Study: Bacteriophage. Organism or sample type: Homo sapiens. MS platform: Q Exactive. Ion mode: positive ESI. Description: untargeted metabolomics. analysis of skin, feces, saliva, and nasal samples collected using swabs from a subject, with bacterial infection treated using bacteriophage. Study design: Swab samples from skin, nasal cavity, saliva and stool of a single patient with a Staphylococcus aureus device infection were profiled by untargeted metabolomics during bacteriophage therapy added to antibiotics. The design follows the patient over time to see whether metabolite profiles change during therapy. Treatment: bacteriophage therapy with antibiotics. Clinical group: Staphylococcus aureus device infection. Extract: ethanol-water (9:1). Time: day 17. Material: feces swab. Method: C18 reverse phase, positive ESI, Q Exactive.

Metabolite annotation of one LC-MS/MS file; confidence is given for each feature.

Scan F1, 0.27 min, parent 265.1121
122.0714 100 C6H8N3+ (loss of C6H9NOS)
144.0479 25 C6H10NOS+ (loss of C6H7N3)
170.9967 14
189.0072 12
98.9754 12
104.1071 11
162.9917 9
158.9968 8
144.9810 8
116.9860 7
ID: The ion is C12H17N4OS+. Likely class: Diazines.

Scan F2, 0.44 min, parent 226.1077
226.1091 100 precursor
126.0551 66 C6H8NO2+ (loss of C5H8O2)
101.0600 29 C5H9O2+ (loss of C6H7NO2)
203.0405 29
130.0499 25 C5H8NO3+ (loss of C6H8O)
185.0302 22
209.1288 18
97.0286 17 C5H5O2+ (loss of C6H11NO2)
55.0548 15 C4H7+ (loss of C7H9NO4)
175.0452 14
ID: The ion is C11H16NO4+.
Possible structures for C11H15NO4 [M+H]+ (probability): 5-(3-hydroxy-2-methyl-4-oxo-1-pyridinyl)pentanoic acid, Cc1c(O)c(=O)ccn1CCCCC(=O)O (0.07) | Cc1c(O)c(=O)ccn1C1CCC(CO)O1 (0.05) | Cc1cn(C2CCC(CO)O2)c(=O)cc1O (0.04) | not listed (0.84)

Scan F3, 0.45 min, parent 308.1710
308.1721 100 precursor
262.1656 76 C12H24NO5+ (loss of CH2O2)
170.1177 57 C9H16NO2+ (loss of C4H10O5)
158.1180 37 C8H16NO2+ (loss of C5H10O5)
104.0708 36 C4H10NO2+
140.1070 20 C8H14NO+ (loss of C5H12O6)
216.1239 13 C10H18NO4+ (loss of C3H8O3)
244.1550 10 C12H22NO4+ (loss of CH2O2 + H2O)
95.0858 8 C7H11+
290.1599 7 C13H24NO6+ (loss of H2O)
ID: Ion C13H26NO7+, likely [M+H]+ of C13H25NO7; structure open. Likely class: Carboxylic acids and derivatives.
Possible structures for C13H25NO7 [M+H]+ (probability): O=C(O)CCCCCCC(NCC(O)C(O)CO)C(=O)O (in silico) (0.22) | not listed (0.78)

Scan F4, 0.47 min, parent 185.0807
99.0442 100 C5H7O2+ (loss of C4H6O2)
175.0455 78
185.0802 44 precursor
149.0663 43
131.0555 36
167.0535 33
157.0349 27
81.0338 25 C5H5O+ (loss of C4H8O3)
71.0497 19 C4H7O+ (loss of C5H6O3)
127.0392 16 C6H7O3+ (loss of C3H6O)
ID: The ion is C9H13O4+.
Possible structures for C9H12O4 [M+H]+ (probability): CC1(C)OC2C(=O)C=CC(O)C2O1 (0.05) | CC1(C)OC2C(=O)C=C(CO)C2O1 (0.04) | CC1(C)OC2CC(=CC=O)OC2O1 (0.03) | not listed (0.88)

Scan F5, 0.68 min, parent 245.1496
140.1072 100 C8H14NO+ (loss of C3H7NO3)
84.0811 68 C5H10N+ (loss of C6H11NO4)
217.0752 44
199.0643 25
203.1396 10 C9H19N2O3+ (loss of C2H2O)
126.0914 8 C7H12NO+ (loss of C4H9NO3)
129.1023 8 C6H13N2O+ (loss of C5H8O3)
227.0598 7
227.1400 7 C11H19N2O3+ (loss of H2O)
245.1514 6 precursor
ID: Ion C11H21N2O4+, likely [M+H]+ of C11H20N2O4; structure open. Likely class: Carboxylic acids and derivatives.
Possible structures for C11H20N2O4 [M+H]+ (probability): 2-acetamido-6-(propanoylamino)hexanoic acid, CCC(=O)NCCCCC(NC(C)=O)C(=O)O (in silico) (0.22) | not listed (0.78)
